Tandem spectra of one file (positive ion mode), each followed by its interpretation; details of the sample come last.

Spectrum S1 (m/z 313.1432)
151.0754 999 C9H11O2+
137.0597 704 C8H9O2+
189.0909 575 C12H13O2+
91.0548 477 C7H7+
119.0494 303 C8H7O+
313.1428 240 C19H21O4+ precursor
129.0700 239 C10H9+
174.0676 139 C11H10O2+•
157.0648 137 C11H9O+
253.1222 114
221.0959 106
128.0622 105 C10H8+•
95.0496 78
249.0904 73
151.0397 72
175.0753 66 C11H11O2+
122.0364 65
136.0519 65
281.1168 61
193.1013 59
107.0495 41 C7H7O+
178.0774 40
Annotation: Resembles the [M+H-H2O]+ spectrum of 1-(4-hydroxy-3-methoxyphenyl)-6-methoxy-2,3-dimethyl-3,4-dihydro-1H-naphthalene-2,7-diol (COc1cc(C2c3cc(O)c(OC)cc3CC(C)C2(C)O)ccc1O, m/z 327.1591); the precursor differs by -CH2. That gives C19H21O4+. The scaffold is a hypothesis. Energy setting: 27.5.

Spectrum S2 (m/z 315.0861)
315.0861 999 C17H15O6+ precursor
153.0183 134 C7H5O4+
181.0496 75 C9H9O4+
121.0287 65 C7H5O2+
193.0497 34 C10H9O4+
286.0835 18 C16H14O5+•
83.0134 17 C4H3O2+
137.0597 17 C8H9O2+
241.0860 17 C15H13O3+ loss of C2H2O3
313.0704 17
300.0631 15 C16H12O6+•
81.0341 14 C5H5O+
269.0806 13 C16H13O4+ loss of CH2O2
195.0804 12 C14H11O+
283.0958 12
69.0343 11 C4H5O+
107.0494 11 C7H7O+
147.0442 11 C9H7O2+
151.0392 10 C8H7O3+
165.0548 10 C9H9O3+
287.0908 10 C16H15O5+ loss of CO
109.0652 9 C7H9O+
Annotation: The ion is C17H15O6+. Energy setting: 27.5.

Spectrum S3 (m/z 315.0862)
315.0860 999 C17H15O6+ precursor
300.0626 317 C16H12O6+•
272.0677 118 C15H12O5+•
168.0054 95 C7H4O5+•
186.0159 38 C7H6O6+•
133.0648 27 C9H9O+
135.0441 25 C8H7O2+
121.1012 23
301.0658 20
257.0447 19 C14H9O5+ loss of C3H6O
199.1484 18
229.0496 16 C13H9O4+ loss of C4H6O2
245.1538 16
223.0592 15
157.1009 14
127.0028 13 C5H3O4+
Annotation: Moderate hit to Pectolinarigenin, COc1ccc(-c2cc(=O)c3c(O)c(OC)c(O)cc3o2)cc1; C17H14O6 as [M+H]+. The formula is firmer than the structure. Energy setting: 27.5.

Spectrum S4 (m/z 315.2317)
315.2317 999 C21H31O2+ precursor
69.0706 704 C5H9+
93.0704 198 C7H9+
81.0705 162 C6H9+
107.0858 161 C8H11+
57.0707 148 C4H9+
83.0861 145 C6H11+
149.1323 145 C11H17+
95.0860 129 C7H11+
55.0551 111 C4H7+
105.0702 101 C8H9+
121.1015 85 C9H13+
131.0855 80 C10H11+
143.0856 78 C11H11+
91.0546 77 C7H7+
119.0858 72 C9H11+
79.0548 70 C6H7+
145.1012 68 C11H13+
67.0552 60 C5H7+
147.1173 57 C11H15+
157.1013 56 C12H13+
133.1011 50 C10H13+
Annotation: The ion is C21H31O2+. Energy setting: 27.5.

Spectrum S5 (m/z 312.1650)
85.0290 999 C4H5O2+
145.0496 430 C6H9O4+
127.0389 262 C6H7O3+
97.0288 217 C5H5O2+
69.0342 178 C4H5O+
87.0810 174 C5H11O+
151.0391 151 C8H7O3+
163.0603 134 C6H11O5+
181.0494 128 C9H9O4+
69.0706 101 C5H9+
61.0292 95 C2H5O2+
81.0340 86 C5H5O+
109.0287 78 C6H5O2+
91.0396 63 C3H7O3+
99.0445 63 C5H7O2+
73.0291 52 C3H5O2+
87.0448 50 C4H7O2+
55.0187 47 C3H3O+
57.0343 45 C3H5O+
72.0815 45
114.1026 41
Annotation: C12H26NO8+; most likely C12H22O8 as [M+NH4]+. No structure assigned. Energy setting: 27.5.

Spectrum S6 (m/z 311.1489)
93.0705 999 C7H9+
121.1015 871 C9H13+
79.0549 355 C6H7+
81.0342 339 C5H5O+
149.0962 326 C10H13O+
69.0343 246 C4H5O+
91.0549 240 C7H7+
107.0860 210 C8H11+
105.0703 176 C8H9+
85.0292 150 C4H5O2+
109.0288 141 C6H5O2+
119.0859 117 C9H11+
293.1393 108 C16H21O5+ loss of H2O
131.0857 100 C10H11+
137.0599 91 C8H9O2+
279.1018 87
81.0706 85 C6H9+
97.0290 71 C5H5O2+
53.0395 70 C4H5+
127.0391 68 C6H7O3+
167.1072 68 C10H15O2+
95.0496 64 C6H7O+
Annotation: The ion is C16H23O6+. Energy setting: 27.5.

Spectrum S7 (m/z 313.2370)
81.0705 999 C6H9+
95.0860 940 C7H11+
93.0703 831 C7H9+
69.0706 784 C5H9+
67.0550 774 C5H7+
79.0549 709 C6H7+
55.0551 677 C4H7+
277.2162 648 C18H29O2+ loss of 2 H2O
107.0860 544 C8H11+
83.0862 535 C6H11+
121.1012 513 C9H13+
60.0452 476
123.0806 419 C8H11O+
91.0547 384 C7H7+
97.1017 382 C7H13+
135.1169 354 C10H15+
109.1014 337 C8H13+
105.0701 333 C8H9+
227.0706 327
139.1114 291 C9H15O+
125.0963 270 C8H13O+
97.0653 267 C6H9O+
Annotation: The ion is C18H33O4+. Likely class: Fatty Acyls. Energy setting: 27.5.

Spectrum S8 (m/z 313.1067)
313.1067 999 C18H17O5+ precursor
137.0597 158 C8H9O2+
164.0832 134 C10H12O2+•
103.0547 133 C8H7+
210.0673 126 C14H10O2+•
225.0908 119 C15H13O2+ loss of C3H4O3
227.0702 105 C14H11O3+ loss of C4H6O2
189.0543 104 C11H9O3+
161.0597 98 C10H9O2+
182.0726 96 C13H10O+•
149.0597 95 C9H9O2+
253.0857 90 C16H13O3+ loss of C2H4O2
165.0696 84 C13H9+
133.0649 81 C9H9O+
163.0391 76 C9H7O3+
175.0752 69 C11H11O2+
255.0650 68 C15H11O4+ loss of C3H6O
131.0492 64 C9H7O+
189.0909 63 C12H13O2+
270.0884 62 C16H14O4+•
181.0645 60 C13H9O+
221.0597 60 C15H9O2+ loss of C3H8O3
Annotation: The ion is C18H17O5+. Energy setting: 27.5.

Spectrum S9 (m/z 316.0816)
316.0813 999 C16H14NO6+ precursor
301.0577 315 C15H11NO6+•
300.0500 178 C15H10NO6+ loss of CH4
273.0631 93 C14H11NO5+•
228.0654 88 C13H10NO3+ loss of C3H4O3
244.0603 77 C13H10NO4+ loss of C3H4O2
154.0216 56
228.0415 55 C13H8O4+•
153.0182 51 C7H5O4+
256.0605 33 C14H10NO4+ loss of C2H4O2
200.0469 32 C12H8O3+•
272.0557 26 C14H10NO5+ loss of C2H4O
227.0577 19
245.0670 17
256.0359 17
302.0659 14
284.0550 13 C15H10NO5+ loss of CH4O
Annotation: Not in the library, but it fragments like Azaleatin (COc1cc(O)cc2oc(-c3ccc(O)c(O)c3)c(O)c(=O)c12) offset by -0.9840 = +HN -O. So [M+H]+ of C16H13NO6. Most simply O replaced by NH (such as acid to amide), position undetermined. Treat the relationship as a lead only. Energy setting: 27.5.

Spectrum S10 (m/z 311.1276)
311.1271 999 C19H19O4+ precursor
161.0597 665 C10H9O2+
137.0597 602 C8H9O2+
279.1016 534 C18H15O3+ loss of CH4O
270.0885 492 C16H14O4+•
238.0623 433 C15H10O3+•
255.0650 303 C15H11O4+ loss of C4H8
221.0600 265 C15H9O2+ loss of C4H10O2
187.0755 218 C12H11O2+
125.0963 212 C8H13O+
237.0548 206 C15H9O3+ loss of C4H10O
210.0675 198 C14H10O2+•
269.0805 148 C16H13O4+ loss of C3H6
233.0964 143 C17H13O+ loss of C2H6O3
181.0645 135 C13H9O+
93.0703 134 C7H9+
146.0363 131 C9H6O2+•
251.1073 130 C17H15O2+ loss of C2H4O2
105.0701 127 C8H9+
261.0911 121 C18H13O2+ loss of CH6O2
81.0706 113 C6H9+
227.0700 113 C14H11O3+ loss of C5H8O
Annotation: The ion is C19H19O4+. Energy setting: 27.5.

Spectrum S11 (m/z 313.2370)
67.0549 999 C5H7+
81.0705 850 C6H9+
109.1014 693 C8H13+
69.0595 645
95.0860 511 C7H11+
93.0703 450 C7H9+
173.1176 444 C9H17O3+
69.0705 440 C5H9+
277.2162 426 C18H29O2+ loss of 2 H2O
55.0551 375 C4H7+
79.0547 371 C6H7+
107.0859 349 C8H11+
121.1009 316 C9H13+
57.0707 310 C4H9+
105.0704 260 C8H9+
83.0862 250 C6H11+
91.0547 238 C7H7+
119.0856 197 C9H11+
135.1168 181 C10H15+
97.1015 149 C7H13+
182.0527 138
161.1317 136 C12H17+
Annotation: The ion is C18H33O4+. Energy setting: 27.5.

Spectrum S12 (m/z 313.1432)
137.0597 999 C8H9O2+
189.0909 861 C12H13O2+
313.1428 810 C19H21O4+ precursor
151.0753 663 C9H11O2+
103.0546 399 C8H7+
91.0548 337 C7H7+
161.0597 309 C10H9O2+
143.0854 296 C11H11+
128.0621 280 C10H8+•
163.0753 268 C10H11O2+
171.0804 267 C12H11O+
151.0391 237
149.0597 220 C9H9O2+
131.0492 207 C9H7O+
119.0493 180 C8H7O+
129.0701 123 C10H9+
174.0674 115 C11H10O2+•
105.0702 101 C8H9+
122.0365 101 C7H6O2+•
115.0546 95 C9H7+
123.0443 88 C7H7O2+
148.0518 88
Annotation: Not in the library, but it fragments like 2-Methoxy-4-{(2S,3R)-7-methoxy-3-methyl-5-[(1E)-1-propen-1-yl]-2,3-dihydro-1-benzofuran-2-yl}phenol (CC=Cc1cc(OC)c2c(c1)C(C)C(c1ccc(O)c(OC)c1)O2) offset by -14.0157 = -CH2. Formula C19H20O4, [M+H]+. The link is tentative. Energy setting: 27.5.

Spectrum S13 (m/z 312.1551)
181.0494 999 C9H9O4+ (*C(=O)c1cc(OC)c(O)c(OC)c1)
312.1555 709 C14H22N3O5+ precursor
72.0815 396 C4H10N+
114.1029 366 C5H12N3+ (*CCCCNC(=N)N)
151.0390 238 C8H7O3+
97.0765 234 C5H9N2+
151.0753 233 C9H11O2+
137.0597 184 C8H9O2+
189.0909 148 C12H13O2+
91.0547 107 C7H7+
132.1133 92 C5H14N3O+ (*OCCCCNC(=N)N)
119.0493 59 C8H7O+
129.0699 54 C10H9+
65.0394 47 C5H5+
81.0341 46 C5H5O+
55.0299 45 C2H3N2+
Annotation: [M+H]+ of C14H21N3O5: Leonurine, COc1cc(C(=O)OCCCCNC(=N)N)cc(OC)c1O. Likely class: Benzene and substituted derivatives. Energy setting: 27.5.
Possible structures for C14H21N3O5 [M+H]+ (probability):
  96% Leonurine, COc1cc(C(=O)OCCCCNC(=N)N)cc(OC)c1O
  4% none of these

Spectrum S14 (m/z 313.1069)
313.1069 999 C18H17O5+ precursor
270.0886 172 C16H14O4+•
298.0834 164 C17H14O5+•
137.0598 120 C8H9O2+
164.0834 116 C10H12O2+•
149.0598 110 C9H9O2+
103.0547 99 C8H7+
189.0911 73 C12H13O2+
175.0754 55 C11H11O2+
175.0390 52 C10H7O3+
133.0649 51 C9H9O+
131.0494 50 C9H7O+
151.0755 49 C9H11O2+
161.0597 48 C10H9O2+
91.0548 47 C7H7+
225.0910 47 C15H13O2+ loss of C3H4O3
227.0703 47 C14H11O3+ loss of C4H6O2
163.0753 45 C10H11O2+
269.0809 41 C16H13O4+ loss of C2H4O
105.0703 36 C8H9+
210.0675 35 C14H10O2+•
151.0392 34 C8H7O3+
Annotation: The ion is C18H17O5+. Energy setting: 27.5.

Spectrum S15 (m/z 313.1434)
164.0833 999 C10H12O2+•
149.0598 612 C9H9O2+
137.0597 609 C8H9O2+
103.0547 461 C8H7+
163.0754 385 C10H11O2+
189.0912 352 C12H13O2+
131.0493 257 C9H7O+
175.0754 219 C11H11O2+
91.0548 207 C7H7+
123.0443 196 C7H7O2+
151.0753 193 C9H11O2+
107.0496 185 C7H7O+
105.0704 163 C8H9+
313.1437 161 C19H21O4+ precursor
121.0651 160 C8H9O+
133.0648 156 C9H9O+
161.0597 146 C10H9O2+
148.0521 108 C9H8O2+•
171.0803 103 C12H11O+
128.0622 96
93.0704 81 C7H9+
143.0856 80 C11H11+
Annotation: C19H21O4+; most likely C19H20O4 as [M+H]+. No structure assigned. Energy setting: 27.5.
Possible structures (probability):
  8% C=CCc1ccc2c(c1)OC(c1ccc(O)c(OC)c1)C(C)O2 as [M+H]+ (in silico)
  4% CC=Cc1ccc(OC(C)C(O)c2ccc(O)c(OC)c2)c(O)c1 as [M+H-H2O]+
  88% none of these

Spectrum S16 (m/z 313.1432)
149.0598 999 C9H9O2+
164.0834 686 C10H12O2+•
103.0546 664 C8H7+
137.0597 589 C8H9O2+
131.0494 410 C9H7O+
163.0753 388 C10H11O2+
133.0649 261 C9H9O+
189.0909 241 C12H13O2+
175.0755 207 C11H11O2+
121.0650 200 C8H9O+
313.1437 192 C19H21O4+ precursor
105.0702 190 C8H9+
295.2093 185
91.0548 177 C7H7+
151.0754 167 C9H11O2+
107.0495 164 C7H7O+
93.0703 145 C7H9+
79.0549 135 C6H7+
123.0443 127 C7H7O2+
147.0440 121 C9H7O2+
55.0186 100 C3H3O+
267.2140 97
Annotation: The ion is C19H21O4+. Energy setting: 27.5.

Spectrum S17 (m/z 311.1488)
93.0704 999 C7H9+
121.1015 756 C9H13+
79.0549 385 C6H7+
91.0548 258 C7H7+
103.0546 250 C8H7+
107.0860 237 C8H11+
149.0961 220 C10H13O+
81.0342 186 C5H5O+
69.0343 172 C4H5O+
105.0703 171 C8H9+
131.0494 150 C9H7O+
85.0291 133 C4H5O2+
147.0442 114 C9H7O2+
119.0857 100 C9H11+
137.0597 92 C8H9O2+
97.0287 91 C5H5O2+
131.0858 84 C10H11+
187.0754 84
149.0598 79 C9H9O2+
164.0834 75
109.0288 74 C6H5O2+
53.0394 71 C4H5+
Annotation: The ion is C16H23O6+. Energy setting: 27.5.

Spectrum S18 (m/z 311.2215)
67.0550 999 C5H7+
109.1015 687 C8H13+
81.0705 583 C6H9+
55.0551 364 C4H7+
95.0860 329 C7H11+
93.0704 300 C7H9+
79.0549 262 C6H7+
69.0707 255 C5H9+
97.1017 246 C7H13+
91.0547 219 C7H7+
173.1176 213 C9H17O3+
83.0862 212 C6H11+
125.0963 204 C8H13O+
155.1067 178 C9H15O2+
119.0858 177 C9H11+
137.0961 177 C9H13O+
189.1122 174 C9H17O4+
275.2005 160 C18H27O2+ loss of 2 H2O
121.1014 158 C9H13+
107.0859 145 C8H11+
139.1117 130 C9H15O+
254.0934 125
Annotation: The ion is C18H31O4+. Energy setting: 27.5.

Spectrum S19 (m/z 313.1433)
189.0910 999 C12H13O2+
137.0597 910 C8H9O2+
103.0546 603 C8H7+
313.1431 499 C19H21O4+ precursor
128.0622 440 C10H8+•
143.0855 410 C11H11+
151.0754 408 C9H11O2+
163.0754 391 C10H11O2+
171.0805 386 C12H11O+
161.0597 342 C10H9O2+
149.0597 339 C9H9O2+
91.0548 320 C7H7+
131.0492 273 C9H7O+
105.0703 144 C8H9+
123.0443 144 C7H7O2+
119.0494 130 C8H7O+
148.0519 124 C9H8O2+•
81.0706 120
79.0548 113 C6H7+
174.0676 113 C11H10O2+•
121.0650 111 C8H9O+
133.0649 111
Annotation: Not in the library, but it fragments like 2-Methoxy-4-{(2S,3R)-7-methoxy-3-methyl-5-[(1E)-1-propen-1-yl]-2,3-dihydro-1-benzofuran-2-yl}phenol (CC=Cc1cc(OC)c2c(c1)C(C)C(c1ccc(O)c(OC)c1)O2) offset by -14.0157 = -CH2. Likely C19H20O4, observed as [M+H]+. The link is tentative. Energy setting: 27.5.

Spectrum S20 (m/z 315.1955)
315.1952 999 C20H27O3+ precursor
121.1014 558 C9H13+
245.1537 400 C16H21O2+ loss of C4H6O
199.1481 386 C15H19+
157.1012 277 C12H13+
107.0859 271 C8H11+
105.0703 231 C8H9+
93.0704 207 C7H9+
95.0861 162 C7H11+
133.1013 151 C10H13+
81.0705 148 C6H9+
227.1431 146 C16H19O+ loss of C4H8O2
217.1587 143 C15H21O+ loss of C5H6O2
109.1015 125 C8H13+
119.0858 123 C9H11+
163.0753 117 C10H11O2+
159.1169 116 C12H15+
91.0547 113 C7H7+
79.0549 109 C6H7+
175.1120 106 C12H15O+
269.1901 100 C19H25O+ loss of CH2O2
137.0596 89 C8H9O2+
Annotation: The ion is C20H27O3+. Energy setting: 27.5.

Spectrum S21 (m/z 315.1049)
315.1048 999 C12H20NaO8+ precursor
153.0182 114 C7H5O4+
81.0342 13 C5H5O+
69.0342 8 C4H5O+
203.0525 8 C6H12NaO6+
79.0185 7 C5H3O+
85.0291 7 C4H5O2+
153.0523 7 C6H10NaO3+
185.0420 7 C6H10NaO5+
297.0591 7
97.0290 6 C5H5O2+
109.0290 6 C6H5O2+
125.0234 6 C6H5O3+
127.0394 6 C6H7O3+
Annotation: C12H20NaO8+; most likely C12H20O8 as [M+Na]+. No structure assigned. Energy setting: 27.5.

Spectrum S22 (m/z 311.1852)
123.0806 999 C8H11O+
95.0860 665 C7H11+
81.0705 588 C6H9+
141.0910 402 C8H13O2+
79.0549 374 C6H7+
67.0550 308 C5H7+
105.0703 219 C8H9+
55.0551 186
151.0753 159 C9H11O2+
139.0753 152 C8H11O2+
93.0705 140 C7H9+
125.0962 111 C8H13O+
153.0909 110 C9H13O2+
91.0548 89 C7H7+
97.1016 88
97.0652 82 C6H9O+
293.2109 74
55.0188 73
107.0860 72 C8H11+
83.0862 66
109.1016 66
85.0290 59
Annotation: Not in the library, but it fragments like Sambucinol (CC1=CC23OC4C(O)CC(C)(C4(CO)O2)C3(C)CC1) offset by +44.0262 = +C2H4O. So [M+H]+ of C17H26O5. The scaffold is a hypothesis. Energy setting: 27.5.

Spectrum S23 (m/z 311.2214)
81.0705 999 C6H9+
67.0551 949 C5H7+
275.2004 933 C18H27O2+ loss of 2 H2O
93.0704 735 C7H9+
95.0860 608 C7H11+
79.0550 548 C6H7+
119.0856 501 C9H11+
105.0704 471 C8H9+
107.0857 437 C8H11+
55.0550 415 C4H7+
109.1016 409 C8H13+
91.0546 402 C7H7+
133.1017 328 C10H13+
293.2115 303 C18H29O3+ loss of H2O
69.0707 302 C5H9+
181.0497 301
70.0453 285
137.0598 285 C8H9O2+
279.1006 285
159.1171 271 C12H15+
121.1014 256 C9H13+
131.0858 217 C10H11+
Annotation: The ion is C18H31O4+. Energy setting: 27.5.
Possible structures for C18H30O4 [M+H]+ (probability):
  23% Sterebin A, CC(=O)C=CC1C(C)(O)C(O)C(O)C2C(C)(C)CCCC21C
  77% none of these

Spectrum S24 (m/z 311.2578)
81.0705 999 C6H9+
95.0860 930 C7H11+
67.0550 704 C5H7+
109.1015 388 C8H13+
55.0551 284 C4H7+
93.0704 284 C7H9+
79.0549 282 C6H7+
69.0707 254 C5H9+
279.2321 232 C18H31O2+ loss of CH4O
71.0499 225 C4H7O+
121.1014 193 C9H13+
123.1171 186 C9H15+
209.1174 184
107.0859 172 C8H11+
83.0862 165 C6H11+
261.2213 162 C18H29O+ loss of CH6O2
135.1170 155 C10H15+
91.0547 153 C7H7+
311.2598 140 C19H35O3+ precursor
85.0654 135 C5H9O+
97.1016 134 C7H13+
237.1120 121
Annotation: The ion is C19H35O3+. Likely class: Fatty Acyls. Energy setting: 27.5.

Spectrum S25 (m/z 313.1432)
151.0754 999 C9H11O2+
137.0597 662 C8H9O2+
189.0910 544 C12H13O2+
91.0548 403 C7H7+
119.0494 261 C8H7O+
313.1429 237 C19H21O4+ precursor
129.0701 215 C10H9+
157.0648 125 C11H9O+
174.0675 124 C11H10O2+•
151.0394 107
253.1222 105
221.0959 93
128.0622 91
249.0910 79
95.0497 77
175.0754 65 C11H11O2+
122.0365 61
193.1011 59
136.0519 58
281.1169 56
178.0776 41
Annotation: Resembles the [M+H-H2O]+ spectrum of 1-(4-hydroxy-3-methoxyphenyl)-6-methoxy-2,3-dimethyl-3,4-dihydro-1H-naphthalene-2,7-diol (COc1cc(C2c3cc(O)c(OC)cc3CC(C)C2(C)O)ccc1O, m/z 327.1591); the precursor differs by -CH2. Ion formula C19H21O4+. The link is tentative. Energy setting: 27.5.

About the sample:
Organism listed for the study: Callistemon rigidus
Acquired on: Q Exactive
Title: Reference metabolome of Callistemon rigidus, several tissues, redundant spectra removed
